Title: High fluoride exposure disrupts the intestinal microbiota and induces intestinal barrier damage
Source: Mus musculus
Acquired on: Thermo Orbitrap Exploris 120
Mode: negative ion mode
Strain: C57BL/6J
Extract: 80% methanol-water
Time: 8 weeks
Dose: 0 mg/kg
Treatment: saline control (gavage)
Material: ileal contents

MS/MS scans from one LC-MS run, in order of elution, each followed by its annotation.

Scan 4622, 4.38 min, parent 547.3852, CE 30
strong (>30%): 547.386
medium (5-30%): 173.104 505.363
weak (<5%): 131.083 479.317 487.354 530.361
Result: [M-H]- of C30H52N4O5: Arg-UDCA, CC(CCC(=O)NC(CCCNC(=N)N)C(=O)O)C1CCC2C3C(O)CC4CC(O)CCC4(C)C3CCC12C, or an isomer much like it. Likely class: Steroids and steroid derivatives.
Assigned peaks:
m/z 547.386 C30H51N4O5- precursor
m/z 505.363 C29H49N2O5- loss of CH2N2
m/z 487.354 C29H47N2O4- loss of CH4N2O
m/z 173.104 C6H13N4O2-
m/z 131.083 C5H11N2O2-

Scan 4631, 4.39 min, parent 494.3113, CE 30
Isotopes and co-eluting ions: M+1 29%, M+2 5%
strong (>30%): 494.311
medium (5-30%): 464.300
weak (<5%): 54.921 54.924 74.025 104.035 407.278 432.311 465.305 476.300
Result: Formula C27H45NO7, ion [M-H]-. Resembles Ser-CA (CC(CCC(=O)NC(CO)C(=O)O)C1CCC2C3C(O)CC4CC(O)CCC4(C)C3CC(O)C12C) but not peak for peak; possibly an isomer.
Assigned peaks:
m/z 494.311 C27H44NO7- precursor
m/z 476.300 C27H42NO6- loss of H2O
m/z 464.300 C26H42NO6- loss of CH2O
m/z 432.311 C26H42NO4- loss of CH2O3
m/z 407.278 C24H39O5- loss of C3H5NO2
m/z 104.035 C3H6NO3-
m/z 74.025 C2H4NO2-

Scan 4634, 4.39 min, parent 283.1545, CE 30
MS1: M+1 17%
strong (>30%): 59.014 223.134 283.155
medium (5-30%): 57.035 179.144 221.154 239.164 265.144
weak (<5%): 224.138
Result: Ion formula C15H23O5-; adduct and structure open.
Assigned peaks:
m/z 283.155 C15H23O5- precursor
m/z 265.144 C15H21O4- loss of H2O
m/z 239.164 C14H23O3- loss of CO2
m/z 223.134 C13H19O3- loss of C2H4O2
m/z 221.154 C14H21O2- loss of CH2O3
m/z 179.144 C12H19O-
m/z 59.014 C2H3O2-
m/z 57.035 C3H5O-

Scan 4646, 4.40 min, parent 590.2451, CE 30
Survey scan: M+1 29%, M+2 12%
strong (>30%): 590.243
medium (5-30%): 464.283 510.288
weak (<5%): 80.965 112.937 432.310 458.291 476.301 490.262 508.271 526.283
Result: C27H44NO9S2-; most likely C27H45NO9S2 as [M-H]-. No structure assigned.
Structure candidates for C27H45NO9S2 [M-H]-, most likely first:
CC(CCC(=O)O)C1CCC2C3C(O)CC4CC(NC(CSS(=O)(=O)O)C(=O)O)CCC4(C)C3CC(O)C12C (in silico), p=9%
CC(CCC(=O)NC(CSS(=O)(=O)O)C(=O)O)C1CCC2C3C(O)CC4CC(O)CCC4(C)C3CC(O)C12C (in silico), p=4%
other, p=87%
Assigned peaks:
m/z 590.243 C27H44NO9S2- precursor
m/z 526.283 C27H44NO7S- loss of O2S
m/z 510.288 C27H44NO6S- loss of SO3
m/z 490.262 C27H40NO5S- loss of H4O4S
m/z 476.301 C27H42NO6-
m/z 464.283 C26H42NO4S-
m/z 432.310 C26H42NO4-
m/z 112.937 HO3S2-
m/z 80.965 HO3S-

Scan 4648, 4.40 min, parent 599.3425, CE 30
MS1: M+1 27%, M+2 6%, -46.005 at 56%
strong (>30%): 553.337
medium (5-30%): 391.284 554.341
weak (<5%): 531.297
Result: Ion formula C31H51O11-; adduct and structure open.
Assigned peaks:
m/z 553.337 C30H49O9- loss of CH2O2
m/z 391.284 C24H39O4-
